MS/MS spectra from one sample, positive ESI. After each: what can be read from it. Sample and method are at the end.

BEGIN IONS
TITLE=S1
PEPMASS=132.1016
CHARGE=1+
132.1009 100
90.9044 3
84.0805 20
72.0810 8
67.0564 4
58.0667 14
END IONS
Ion formula C6H14NO2+; adduct and structure open. Estimated probability 0.99. RT = 0.3 min.
Fragment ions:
72.0810: C4H10N+
84.0805: C5H10N+
132.1009: C6H14NO2+ precursor

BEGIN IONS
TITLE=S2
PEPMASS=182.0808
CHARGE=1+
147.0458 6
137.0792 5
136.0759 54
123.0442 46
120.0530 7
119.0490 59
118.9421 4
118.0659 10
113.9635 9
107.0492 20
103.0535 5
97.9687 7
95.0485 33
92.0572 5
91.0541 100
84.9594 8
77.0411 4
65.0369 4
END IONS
Neutral formula C9H11NO3 ([M+H]+); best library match Tyrosine, SMILES NC(Cc1ccc(O)cc1)C(=O)O. (Carboxylic acids and derivatives). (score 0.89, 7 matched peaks). RT = 0.6 min.
Fragment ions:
91.0541: C7H7+ benzyl/tropylium
95.0485: C6H7O+ (piece *c1ccc(O)cc1)
107.0492: C7H7O+ hydroxybenzyl
119.0490: C8H7O+
123.0442: C7H7O2+
136.0759: C8H10NO+ tyrosine immonium

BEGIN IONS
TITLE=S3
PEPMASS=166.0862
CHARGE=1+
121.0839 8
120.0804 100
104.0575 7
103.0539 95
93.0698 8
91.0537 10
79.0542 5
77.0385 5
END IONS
Putatively Phenylalanine (C9H11NO2, [M+H]+): c1cccc(CC(N)C(=O)O)c1. Belongs to Carboxylic acids and derivatives. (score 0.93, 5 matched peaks). RT = 1.2 min.
Fragment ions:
79.0542: C6H7+ (piece *c1ccccc1)
91.0537: C7H7+ benzyl/tropylium
93.0698: C7H9+ (piece *Cc1ccccc1)
103.0539: C8H7+
120.0804: C8H10N+ phenylalanine immonium

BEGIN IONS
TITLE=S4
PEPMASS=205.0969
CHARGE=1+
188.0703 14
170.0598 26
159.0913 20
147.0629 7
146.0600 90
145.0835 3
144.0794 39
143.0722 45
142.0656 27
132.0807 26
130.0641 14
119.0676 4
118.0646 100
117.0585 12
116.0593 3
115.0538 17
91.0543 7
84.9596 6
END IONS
[M+H]+, C11H12N2O2, NC(Cc1c[nH]c2ccccc12)C(=O)O, Tryptophan [level 2]. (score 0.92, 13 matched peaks). RT = 2.8 min.
Fragment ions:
91.0543: C7H7+
115.0538: C9H7+
118.0646: C8H8N+ (piece *c1c[nH]c2ccccc12)
130.0641: C9H8N+ indolylmethyl (quinolinium)
132.0807: C9H10N+ (piece *Cc1c[nH]c2ccccc12)
142.0656: C10H8N+
143.0722: C10H9N+•
146.0600: C9H8NO+
159.0913: C10H11N2+ tryptophan immonium
170.0598: C11H8NO+
188.0703: C11H10NO2+

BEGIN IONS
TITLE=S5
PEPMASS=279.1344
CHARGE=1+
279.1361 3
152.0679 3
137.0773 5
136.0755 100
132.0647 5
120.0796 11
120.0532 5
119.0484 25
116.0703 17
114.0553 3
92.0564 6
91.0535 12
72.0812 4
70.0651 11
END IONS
Level 3: C14H18N2O4 | [M+H]+ | tyrosyl-proline or isomer | NC(Cc1ccc(O)cc1)C(=O)N1CCCC1C(=O)O. (Carboxylic acids and derivatives). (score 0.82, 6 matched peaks). RT = 2.9 min.
Fragment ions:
70.0651: C4H8N+
91.0535: C7H7+
114.0553: C5H8NO2+
116.0703: C5H10NO2+
119.0484: C8H7O+
136.0755: C8H10NO+
279.1361: C14H19N2O4+ precursor

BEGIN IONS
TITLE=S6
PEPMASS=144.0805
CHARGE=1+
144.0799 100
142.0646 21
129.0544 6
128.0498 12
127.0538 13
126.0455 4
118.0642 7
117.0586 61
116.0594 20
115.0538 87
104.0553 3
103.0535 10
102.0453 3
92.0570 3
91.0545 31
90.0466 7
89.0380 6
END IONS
Ion formula C10H10N+; adduct and structure open. Class: Indoles and derivatives. Estimated probability 1.00. RT = 3.0 min.
Fragment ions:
89.0380: C7H5+
91.0545: C7H7+
103.0535: C8H7+
115.0538: C9H7+
127.0538: C10H7+
128.0498: C9H6N+
144.0799: C10H10N+ precursor

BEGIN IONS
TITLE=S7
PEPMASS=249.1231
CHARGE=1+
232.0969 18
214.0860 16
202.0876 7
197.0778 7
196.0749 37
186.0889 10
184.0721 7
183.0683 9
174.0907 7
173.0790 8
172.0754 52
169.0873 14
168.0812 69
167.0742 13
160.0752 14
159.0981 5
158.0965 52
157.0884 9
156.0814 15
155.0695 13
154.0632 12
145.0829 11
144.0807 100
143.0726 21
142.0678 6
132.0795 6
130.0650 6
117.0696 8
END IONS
Likely formula C13H16N2O3 ([M+H]+, ion C13H17N2O3+). Estimated probability 0.82. RT = 3.0 min.
Fragment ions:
117.0696: C9H9+
130.0650: C9H8N+
132.0795: C9H10N+
143.0726: C10H9N+•
144.0807: C10H10N+
155.0695: C8H11O3+
156.0814: C11H10N+
158.0965: C11H12N+
160.0752: C10H10NO+
168.0812: C12H10N+
172.0754: C11H10NO+
174.0907: C11H12NO+
196.0749: C13H10NO+
214.0860: C13H12NO2+
232.0969: C13H14NO3+
Possible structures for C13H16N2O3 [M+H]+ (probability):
2-amino-3-[2-(2-hydroxyethyl)-1H-indol-3-yl]propanoic acid, NC(Cc1c(CCO)[nH]c2ccccc12)C(=O)O (0.26)
NC(CC12COCC1Nc1ccccc12)C(=O)O (0.06)
NC(CC12CCOC1Nc1ccccc12)C(=O)O (0.04)
NC(CC12OCCC1Nc1ccccc12)C(=O)O (0.04)
other (0.60)

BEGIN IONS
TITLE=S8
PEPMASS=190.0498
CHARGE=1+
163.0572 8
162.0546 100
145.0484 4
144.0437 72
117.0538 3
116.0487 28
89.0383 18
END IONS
Level 2: Kynurenic acid | C10H7NO3 | [M+H]+ | c1ccc2c(O)cc(C(=O)O)nc2c1 Alternative with the same formula: 1-oxo-1,2-dihydroisoquinoline-3-carboxylic acid (O=C(O)c1cc2ccccc2c(=O)[nH]1). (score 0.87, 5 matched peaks). RT = 3.1 min.
Fragment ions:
89.0383: C7H5+
116.0487: C8H6N+
144.0437: C9H6NO+
162.0546: C9H8NO2+

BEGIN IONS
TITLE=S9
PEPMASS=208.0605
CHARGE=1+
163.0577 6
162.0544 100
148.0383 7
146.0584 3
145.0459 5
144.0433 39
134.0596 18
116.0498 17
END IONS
Likely formula C10H9NO4 ([M+H]+, ion C10H10NO4+). Class: Indoles and derivatives. Estimated probability 1.00. RT = 3.1 min.
Fragment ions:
116.0498: C8H6N+
134.0596: C8H8NO+
144.0433: C9H6NO+
148.0383: C8H6NO2+
162.0544: C9H8NO2+
Possible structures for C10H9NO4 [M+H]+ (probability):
2-(7-hydroxy-2-oxo-1,3-dihydroindol-3-yl)acetic acid, O=C(O)CC1C(=O)Nc2c(O)cccc21 (0.14)
2-(6-hydroxy-2-oxo-1,3-dihydroindol-3-yl)acetic acid, O=C(O)CC1C(=O)Nc2cc(O)ccc21 (0.05)
2-(5-hydroxy-2-oxo-1,3-dihydroindol-3-yl)acetic acid, O=C(O)CC1C(=O)Nc2ccc(O)cc21 (in silico) (0.03)
other (0.78)

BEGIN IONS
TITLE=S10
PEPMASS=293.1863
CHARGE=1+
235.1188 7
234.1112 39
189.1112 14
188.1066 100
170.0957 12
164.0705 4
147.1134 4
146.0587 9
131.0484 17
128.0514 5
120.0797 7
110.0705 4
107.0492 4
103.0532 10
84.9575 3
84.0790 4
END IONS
Likely formula C16H25N2O3 ([M]+, ion C16H25N2O3+). Class: Carboxylic acids and derivatives. Estimated probability 0.97. RT = 3.2 min.
Fragment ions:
103.0532: C8H7+
120.0797: C8H10N+
131.0484: C9H7O+
188.1066: C12H14NO+
234.1112: C13H16NO3+
Possible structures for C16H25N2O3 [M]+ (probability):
C[N+](C)(C)CCCC(=O)NC(Cc1ccccc1)C(=O)O (in silico) (0.22)
other (0.78)

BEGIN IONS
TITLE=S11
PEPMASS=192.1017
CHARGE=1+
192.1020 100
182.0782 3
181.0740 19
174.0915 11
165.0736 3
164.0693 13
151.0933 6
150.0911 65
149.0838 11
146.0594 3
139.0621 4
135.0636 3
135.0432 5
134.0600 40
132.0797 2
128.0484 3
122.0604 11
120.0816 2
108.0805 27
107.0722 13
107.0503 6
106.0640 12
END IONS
Ion formula C11H14NO2+; adduct and structure open. Estimated probability 1.00. RT = 3.4 min.
Fragment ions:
106.0640: C7H8N+
107.0722: C7H9N+•
108.0805: C7H10N+
122.0604: C7H8NO+
128.0484: C9H6N+
134.0600: C8H8NO+
135.0432: C8H7O2+
146.0594: C9H8NO+
149.0838: C9H11NO+•
150.0911: C9H12NO+
174.0915: C11H12NO+
192.1020: C11H14NO2+ precursor

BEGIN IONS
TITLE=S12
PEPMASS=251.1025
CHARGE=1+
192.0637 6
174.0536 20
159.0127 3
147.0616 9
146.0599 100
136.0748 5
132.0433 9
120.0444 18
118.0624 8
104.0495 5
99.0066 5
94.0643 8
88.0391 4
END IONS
C12H14N2O4, [M+H]+: CC(=O)NC(CC(=O)c1ccccc1N)C(=O)O or an isomer (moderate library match). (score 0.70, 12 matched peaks). RT = 3.5 min.
Fragment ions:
88.0391: C3H6NO2+
94.0643: C6H8N+
99.0066: C4H3O3+
104.0495: C7H6N+
120.0444: C7H6NO+
132.0433: C8H6NO+
136.0748: C8H10NO+
146.0599: C9H8NO+
174.0536: C10H8NO2+

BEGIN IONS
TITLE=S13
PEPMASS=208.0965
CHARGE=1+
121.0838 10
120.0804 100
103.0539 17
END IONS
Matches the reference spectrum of N-acetylphenylalanine. Formula C11H13NO3, ion [M+H]+, structure CC(O)=NC(Cc1ccccc1)C(=O)O. Class: Organic acids and derivatives > Carboxylic acids and derivatives. RT = 3.6 min.
Fragment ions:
103.0539: C8H7+
120.0804: C8H10N+ phenylalanine immonium

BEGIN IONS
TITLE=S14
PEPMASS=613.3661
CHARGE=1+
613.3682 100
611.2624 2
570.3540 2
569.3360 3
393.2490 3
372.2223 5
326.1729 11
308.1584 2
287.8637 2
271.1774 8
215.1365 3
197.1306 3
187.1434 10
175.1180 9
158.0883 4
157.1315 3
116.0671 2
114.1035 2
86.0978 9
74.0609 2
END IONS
Likely formula C27H48N8O8 ([M+H]+, ion C27H49N8O8+). Class: Polypeptides. Estimated probability 0.90. RT = 3.7 min.
Fragment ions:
74.0609: C3H8NO+
175.1180: C6H15N4O2+
187.1434: C9H19N2O2+
372.2223: C16H30N5O5+
613.3682: C27H49N8O8+ precursor

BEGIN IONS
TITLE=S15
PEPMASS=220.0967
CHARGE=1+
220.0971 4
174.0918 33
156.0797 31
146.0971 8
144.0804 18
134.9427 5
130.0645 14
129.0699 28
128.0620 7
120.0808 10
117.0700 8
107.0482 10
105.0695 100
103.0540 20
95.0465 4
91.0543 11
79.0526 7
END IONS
Ion formula C12H14NO3+; adduct and structure open. Class: Carboxylic acids and derivatives. Estimated probability 0.99. RT = 3.7 min.
Fragment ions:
91.0543: C7H7+
103.0540: C8H7+
105.0695: C8H9+
107.0482: C7H7O+
117.0700: C9H9+
120.0808: C8H10N+
129.0699: C10H9+
130.0645: C9H8N+
144.0804: C10H10N+
146.0971: C10H12N+
156.0797: C11H10N+
174.0918: C11H12NO+
220.0971: C12H14NO3+ precursor

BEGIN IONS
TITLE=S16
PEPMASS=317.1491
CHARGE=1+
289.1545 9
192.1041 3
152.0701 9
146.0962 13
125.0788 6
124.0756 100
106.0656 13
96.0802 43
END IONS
Likely formula C17H20N2O4 ([M+H]+, ion C17H21N2O4+). Estimated probability 0.93. RT = 3.9 min.
Fragment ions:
96.0802: C6H10N+
106.0656: C7H8N+
124.0756: C7H10NO+
146.0962: C10H12N+
152.0701: C8H10NO2+
289.1545: C16H21N2O3+

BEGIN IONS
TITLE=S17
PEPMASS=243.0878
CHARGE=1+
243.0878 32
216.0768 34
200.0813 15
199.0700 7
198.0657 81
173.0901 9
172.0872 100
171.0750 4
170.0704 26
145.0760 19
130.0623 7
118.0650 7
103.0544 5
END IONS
Putatively lumichrome (C12H10N4O2, [M+H]+): Cc1cc2nc3[nH]c(=O)[nH]c(=O)c3nc2cc1C. Belongs to Organoheterocyclic compounds / Pteridines and derivatives. RT = 4.0 min.
Fragment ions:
103.0544: C8H7+
118.0650: C8H8N+
145.0760: C9H9N2+
170.0704: C10H8N3+
172.0872: C10H10N3+
198.0657: C11H8N3O+
200.0813: C11H10N3O+
216.0768: C11H10N3O2+
243.0878: C12H11N4O2+ precursor

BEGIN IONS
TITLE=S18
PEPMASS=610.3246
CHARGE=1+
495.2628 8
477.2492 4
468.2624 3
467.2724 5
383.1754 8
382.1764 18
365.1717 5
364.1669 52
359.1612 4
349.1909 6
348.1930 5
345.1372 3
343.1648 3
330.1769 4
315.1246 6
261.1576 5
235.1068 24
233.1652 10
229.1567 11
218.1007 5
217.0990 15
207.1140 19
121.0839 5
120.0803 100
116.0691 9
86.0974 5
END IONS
Likely formula C32H43N5O7 ([M+H]+, ion C32H44N5O7+). Class: Polypeptides. Estimated probability 0.99. RT = 4.4 min.
Fragment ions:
120.0803: C8H10N+
229.1567: C14H19N3+•
233.1652: C14H21N2O+
235.1068: C12H15N2O3+
349.1909: C22H25N2O2+
382.1764: C21H24N3O4+
467.2724: C24H39N2O7+
Possible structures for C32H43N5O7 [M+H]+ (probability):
CC(C)CC(NC(=O)C(Cc1ccccc1)NC(=O)C(CO)NC(=O)C(N)Cc1ccccc1)C(=O)N1CCCC1C(=O)O (in silico) (0.14)
CCC(C)C(NC(=O)C(Cc1ccccc1)NC(=O)C(CO)NC(=O)C(N)Cc1ccccc1)C(=O)N1CCCC1C(=O)O (in silico) (0.10)
other (0.76)

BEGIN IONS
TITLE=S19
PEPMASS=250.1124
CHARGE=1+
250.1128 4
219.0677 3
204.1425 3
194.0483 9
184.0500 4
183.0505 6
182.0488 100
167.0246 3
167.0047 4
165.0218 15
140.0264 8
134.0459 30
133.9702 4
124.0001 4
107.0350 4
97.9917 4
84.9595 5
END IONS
Likely formula C11H15N5S ([M+H]+, ion C11H16N5S+). Class: Imidazopyrimidines. Estimated probability 0.96. RT = 4.9 min.
Fragment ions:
134.0459: C5H4N5+
165.0218: C6H5N4S+
182.0488: C6H8N5S+
194.0483: C7H8N5S+
250.1128: C11H16N5S+ precursor
Possible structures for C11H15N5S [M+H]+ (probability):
N-(3-methylbut-2-enyl)-2-methylsulfanyl-7H-purin-6-amine, CSc1nc(NCC=C(C)C)c2[nH]cnc2n1 (0.34)
other (0.66)

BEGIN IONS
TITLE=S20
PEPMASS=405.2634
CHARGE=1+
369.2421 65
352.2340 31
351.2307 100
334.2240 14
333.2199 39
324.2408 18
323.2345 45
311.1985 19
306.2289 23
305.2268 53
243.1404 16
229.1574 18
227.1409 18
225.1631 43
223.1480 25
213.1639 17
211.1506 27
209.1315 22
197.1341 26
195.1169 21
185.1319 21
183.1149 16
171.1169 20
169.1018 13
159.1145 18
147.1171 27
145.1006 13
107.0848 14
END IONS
[M+H]+ of C24H36O5. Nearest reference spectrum 3a-7,12-diketo-cholanic-acid, CC(CCC(=O)O)C1CCC2C3C(=O)CC4CC(O)CCC4(C)C3CC(=O)C12C; the fit is partial, so an isomer is as likely. RT = 5.0 min.
Fragment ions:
107.0848: C8H11+
145.1006: C11H13+
147.1171: C11H15+
169.1018: C13H13+
171.1169: C13H15+
185.1319: C14H17+
195.1169: C15H15+
209.1315: C16H17+
229.1574: C16H21O+
305.2268: C23H29+
311.1985: C21H27O2+
323.2345: C23H31O+
333.2199: C24H29O+
351.2307: C24H31O2+
369.2421: C24H33O3+

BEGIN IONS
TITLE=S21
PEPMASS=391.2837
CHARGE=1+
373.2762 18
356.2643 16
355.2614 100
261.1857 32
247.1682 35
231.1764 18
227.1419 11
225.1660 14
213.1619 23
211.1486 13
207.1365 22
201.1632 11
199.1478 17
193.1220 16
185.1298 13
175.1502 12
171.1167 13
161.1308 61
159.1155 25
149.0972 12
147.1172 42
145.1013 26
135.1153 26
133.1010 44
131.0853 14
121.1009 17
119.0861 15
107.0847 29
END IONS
Likely formula C24H38O4 ([M+H]+, ion C24H39O4+). Class: Steroids and steroid derivatives. Estimated probability 0.77. RT = 5.0 min.
Fragment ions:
107.0847: C8H11+
119.0861: C9H11+
121.1009: C9H13+
131.0853: C10H11+
133.1010: C10H13+
145.1013: C11H13+
147.1172: C11H15+
171.1167: C13H15+
193.1220: C12H17O2+
199.1478: C15H19+
201.1632: C15H21+
207.1365: C13H19O2+
211.1486: C16H19+
247.1682: C16H23O2+
261.1857: C17H25O2+
355.2614: C24H35O2+
Possible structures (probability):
CC(CCC(=O)O)C1CCC2C3CC(=O)C4CC(O)CCC4(C)C3CCC12C as [M+H]+ (0.16)
3beta,7beta-Dihydroxychol-5-en-24-oic Acid, CC(CCC(=O)O)C1CCC2C3C(O)C=C4CC(O)CCC4(C)C3CCC12C as [M+H]+ (0.06)
Muricholic acid, CC(CCC(=O)O)C1CCC2C3C(O)C(O)C4CC(O)CCC4(C)C3CCC12C as [M+H-H2O]+ (0.04)
12alpha-hydroxy-3-oxo-5beta-cholan-24-oate, CC(CCC(=O)O)C1CCC2C3CCC4CC(=O)CCC4(C)C3CC(O)C12C as [M+H]+ (0.04)
other (0.70)

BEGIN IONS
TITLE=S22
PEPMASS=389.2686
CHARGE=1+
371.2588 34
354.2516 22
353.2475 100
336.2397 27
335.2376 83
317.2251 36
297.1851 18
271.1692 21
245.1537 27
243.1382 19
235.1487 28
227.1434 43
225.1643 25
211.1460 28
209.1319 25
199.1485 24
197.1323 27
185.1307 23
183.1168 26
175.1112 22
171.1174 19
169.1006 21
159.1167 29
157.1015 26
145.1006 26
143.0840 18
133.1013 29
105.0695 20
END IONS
Ion formula C24H37O4+; adduct and structure open. Class: Steroids and steroid derivatives. Estimated probability 1.00. RT = 5.2 min.
Fragment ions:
105.0695: C8H9+
133.1013: C10H13+
145.1006: C11H13+
157.1015: C12H13+
159.1167: C12H15+
169.1006: C13H13+
171.1174: C13H15+
175.1112: C12H15O+
183.1168: C14H15+
197.1323: C15H17+
199.1485: C15H19+
209.1319: C16H17+
225.1643: C17H21+
227.1434: C16H19O+
243.1382: C16H19O2+
245.1537: C16H21O2+
271.1692: C18H23O2+
317.2251: C24H29+
335.2376: C24H31O+
353.2475: C24H33O2+
371.2588: C24H35O3+

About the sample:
Species: Acinonyx jubatus
Acquired on: maXis
Study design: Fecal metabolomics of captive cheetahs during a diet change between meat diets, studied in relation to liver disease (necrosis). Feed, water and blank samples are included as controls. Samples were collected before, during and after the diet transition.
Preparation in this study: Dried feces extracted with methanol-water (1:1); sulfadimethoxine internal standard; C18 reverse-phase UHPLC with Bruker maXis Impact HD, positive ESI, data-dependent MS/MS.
Health: healthy
Treatment: diet change to new meat diet
Method: C18 positive ESI maXis
Time: DAY 1
Material: feces
Study: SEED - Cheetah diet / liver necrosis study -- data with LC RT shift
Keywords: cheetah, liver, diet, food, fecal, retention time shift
